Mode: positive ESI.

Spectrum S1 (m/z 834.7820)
184.0731 = 9.7; 313.2773 = 2.0; 339.2893 = 1.9; 345.2153 = 1.2; 369.3556 = 2.0; 533.4926 = 2.2; 535.5062 = 46.4 C35H67O3+; 537.5214 = 64.2 C35H69O3+; 549.4844 = 4.7; 551.5021 = 1.0; 561.5224 = 97.8 C37H69O3+; 563.5346 = 23.1; 565.5581 = 1.3; 575.5017 = 17.3; 577.5192 = 18.0 C37H69O4+; 589.5563 = 10.6 C39H73O3+; 591.5616 = 1.2; 595.5175 = 1.0; 617.5802 = 1.6; 645.6154 = 1.0; 651.5306 = 1.1; 673.6529 = 1.0; 774.5700 = 2.3; 774.5961 = 1.4; 775.5113 = 1.7; 817.7629 = 15.3 C53H101O5+ (NH3 lost); 834.7862 = 100.0 precursor
-> Ion C53H104NO5+, likely [M+NH4]+ of C53H100O5; structure open. Class: Glycerolipids. Confidence 0.99. Elutes at 650 s.

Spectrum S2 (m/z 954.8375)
203.1785 = 0.8 C15H23+; 269.2271 = 0.7 C20H29+; 287.2362 = 1.3 C20H31O+; 315.2672 = 0.6 C22H35O+; 341.3045 = 1.0 C21H41O3+; 367.3194 = 0.5; 577.5187 = 0.6 C37H69O4+; 579.5347 = 1.0 C37H71O4+; 599.4979 = 0.9; 603.5356 = 0.5 C39H71O4+; 605.5478 = 4.8 C39H73O4+; 607.5646 = 3.3 C39H75O4+; 625.5132 = 2.1; 627.5323 = 2.5 C41H71O4+; 631.5645 = 1.2 C41H75O4+; 633.5780 = 13.0 C41H77O4+; 653.5452 = 10.9; 655.5634 = 5.6 C43H75O4+; 657.5801 = 1.2 C43H77O4+; 659.5965 = 0.7 C43H79O4+; 681.5785 = 3.1 C45H77O4+; 760.5843 = 1.6; 919.8052 = 0.7; 937.8157 = 9.0; 954.8431 = 100.0 precursor
-> Ion formula probably C61H112NO6+. Elutes at 651 s.

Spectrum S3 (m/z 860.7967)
85.1021 = 1.2; 127.1483 = 1.2; 537.5096 = 1.7; 537.5359 = 3.1; 559.4985 = 6.7; 561.5229 = 71.8 C37H69O3+; 563.5378 = 100.0 C37H71O3+; 565.5443 = 8.8; 565.6381 = 1.3; 573.4955 = 1.3; 575.5026 = 17.6 C37H67O4+; 577.5112 = 3.1; 577.5354 = 3.7; 587.5373 = 77.0 C39H71O3+; 589.5480 = 11.9; 601.5165 = 14.4; 603.5307 = 8.3; 615.5885 = 2.4; 631.5745 = 2.0; 643.5893 = 3.1; 671.6403 = 3.2; 843.7764 = 35.1 C55H103O5+ (NH3 lost); 857.7618 = 7.5
-> Ion C55H106NO5+, likely [M+NH4]+ of C55H102O5; structure open. Class: Glycerolipids. Confidence 0.99. Elutes at 652 s.

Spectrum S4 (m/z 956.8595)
573.4846 = 1.7 C37H65O4+; 575.4927 = 0.6; 577.5170 = 0.7 C37H69O4+; 599.4996 = 4.9; 601.5152 = 9.4; 603.5328 = 1.9 C39H71O4+; 605.5472 = 1.1 C39H73O4+; 607.5663 = 0.9 C39H75O4+; 627.5362 = 1.4 C41H71O4+; 629.5400 = 0.8; 629.5614 = 0.5; 631.5689 = 0.9 C41H75O4+; 633.5794 = 1.4 C41H77O4+; 655.5651 = 4.5 C43H75O4+; 657.5777 = 15.2 C43H77O4+; 659.5945 = 13.7 C43H79O4+; 661.6072 = 2.9; 683.5924 = 3.7; 685.6111 = 0.9 C45H81O4+; 762.5744 = 0.6; 921.8257 = 1.2 C61H109O5+ (H2O + NH3 lost); 938.9300 = 0.6; 939.8328 = 6.7 C61H111O6+ (NH3 lost); 956.8582 = 100.0 precursor
-> triacylglycerol; TG 58:4; C61H110O6; [M+NH4]+. Elutes at 658 s.

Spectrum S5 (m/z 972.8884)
263.2368 = 0.9 C18H31O+; 573.4709 = 0.9; 573.4908 = 0.6; 575.5068 = 4.2 C37H67O4+; 576.5104 = 0.6; 577.5528 = 0.9 C38H73O3+; 601.5209 = 7.4 C39H69O4+; 603.5322 = 5.6 C39H71O4+; 605.5370 = 0.7; 659.6086 = 0.7; 671.6014 = 1.5 C44H79O4+; 672.5756 = 0.6; 673.6112 = 17.1 C44H81O4+; 674.6174 = 0.8; 675.6280 = 13.1 C44H83O4+; 687.6215 = 0.7; 699.6049 = 3.2; 699.6315 = 3.4 C46H83O4+; 701.6418 = 1.1 C46H85O4+; 727.6542 = 0.6; 808.5760 = 0.6; 847.5369 = 0.9; 913.7864 = 0.7; 913.8247 = 6.5 C59H109O6+ (C3H9N lost); 914.8178 = 2.4 C58H108NO6+ (C4H10 lost); 914.8522 = 1.4 C59H112NO5+ (C3H6O lost); 955.8621 = 2.2; 955.8937 = 0.8; 969.6384 = 0.6; 969.7549 = 0.7; 972.8839 = 100.0
-> triacylglycerol; TG 59:3; C62H114O6; [M+NH4]+. Elutes at 679 s.

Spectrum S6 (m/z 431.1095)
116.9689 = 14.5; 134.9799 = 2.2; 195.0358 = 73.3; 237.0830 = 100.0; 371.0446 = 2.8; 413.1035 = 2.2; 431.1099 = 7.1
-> Not annotated. Elutes at 688 s.

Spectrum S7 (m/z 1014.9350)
265.2509 = 0.5; 339.3032 = 1.4 C25H39+; 393.0334 = 1.3; 433.0112 = 0.6; 433.0381 = 0.7; 575.5009 = 0.7; 601.5173 = 10.6 C39H69O4+; 603.5332 = 8.0 C39H71O4+; 605.5661 = 0.7; 609.0386 = 1.4; 629.5471 = 3.3 C41H73O4+; 631.5582 = 1.3; 631.5772 = 0.6; 659.5989 = 1.2 C43H79O4+; 687.6321 = 3.2 C45H83O4+; 689.6376 = 2.2; 691.6606 = 1.0 C45H87O4+; 693.6725 = 0.5; 713.3736 = 0.5; 713.6500 = 3.2; 715.6586 = 23.3 C47H87O4+; 717.6722 = 14.7 C47H89O4+; 741.6737 = 2.0 C49H89O4+; 743.7073 = 1.0; 821.0853 = 1.3; 821.1089 = 1.1; 996.9834 = 0.6; 997.1151 = 0.8; 997.9050 = 1.8; 997.9374 = 1.2; 1011.6356 = 0.6; 1014.9386 = 100.0 precursor
-> Level 3: TG 62:3 | C65H120O6 | [M+NH4]+. Elutes at 699 s.

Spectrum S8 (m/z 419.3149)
57.0719 = 4.0; 59.0631 = 1.8; 71.0877 = 9.9; 85.1021 = 7.7 C6H13+; 104.9912 = 1.5; 116.9678 = 2.4; 127.1492 = 8.3 C9H19+; 128.9524 = 1.5; 149.0234 = 55.7 C8H5O3+; 167.0336 = 1.9; 186.9921 = 2.7; 195.0342 = 15.9; 217.0197 = 1.5; 225.0798 = 1.6; 225.1087 = 2.7; 225.1632 = 1.2; 237.0828 = 1.4; 238.9998 = 2.5; 254.9805 = 3.5; 268.9951 = 2.3; 275.1628 = 11.9 C17H23O3+ (C9H20O lost); 293.1718 = 6.5; 299.0197 = 1.7; 314.9859 = 14.5; 332.9834 = 3.3; 337.1033 = 2.2; 339.2878 = 1.1; 340.9419 = 3.3; 358.9537 = 5.3; 359.0265 = 1.5; 383.3345 = 1.6; 384.2928 = 2.0; 384.3211 = 8.8; 401.2967 = 1.6; 402.3464 = 4.8; 419.3132 = 100.0 precursor
-> Composition C26H43O4+; not identified further. Class: Benzene and substituted derivatives. Confidence 1.00. Elutes at 707 s.
Structure candidates for C26H42O4 [M+H]+, most likely first: Diisononyl phthalate, CC(C)CCCCCCOC(=O)c1ccccc1C(=O)OCCCCCCC(C)C: 0.22; bis(3,4,4-trimethylhexyl) benzene-1,2-dicarboxylate, CCC(C)(C)C(C)CCOC(=O)c1ccccc1C(=O)OCCC(C)C(C)(C)CC: 0.04; something else: 0.74

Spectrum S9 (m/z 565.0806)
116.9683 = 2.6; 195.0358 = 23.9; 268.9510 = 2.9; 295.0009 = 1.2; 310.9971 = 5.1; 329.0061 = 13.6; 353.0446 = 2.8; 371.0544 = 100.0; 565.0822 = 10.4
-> Not annotated. Elutes at 832 s.

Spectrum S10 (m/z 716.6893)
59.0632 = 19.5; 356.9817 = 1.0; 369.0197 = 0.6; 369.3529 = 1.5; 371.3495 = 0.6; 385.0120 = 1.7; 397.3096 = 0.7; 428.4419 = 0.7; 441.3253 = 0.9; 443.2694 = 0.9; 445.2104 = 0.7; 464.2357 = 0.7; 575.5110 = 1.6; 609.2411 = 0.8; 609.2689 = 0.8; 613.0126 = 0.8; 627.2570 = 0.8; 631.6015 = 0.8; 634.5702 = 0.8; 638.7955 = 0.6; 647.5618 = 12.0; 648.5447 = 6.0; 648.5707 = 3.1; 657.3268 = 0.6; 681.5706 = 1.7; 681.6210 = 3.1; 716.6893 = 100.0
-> Not annotated. Elutes at 877 s.

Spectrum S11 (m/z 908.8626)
267.2677 = 1.1; 605.6240 = 1.9; 607.5637 = 100.0 C39H75O4+; 908.8620 = 91.0 precursor
-> Ion C57H114NO6+, likely [M+NH4]+ of C57H110O6; structure open. Class: Glycerolipids. Confidence 0.91. Elutes at 955 s.

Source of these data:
Organism or sample type: Homo sapiens
Method: positive mode QTOF
Clinical group: healthy control
Material: fasted plasma
Dataset: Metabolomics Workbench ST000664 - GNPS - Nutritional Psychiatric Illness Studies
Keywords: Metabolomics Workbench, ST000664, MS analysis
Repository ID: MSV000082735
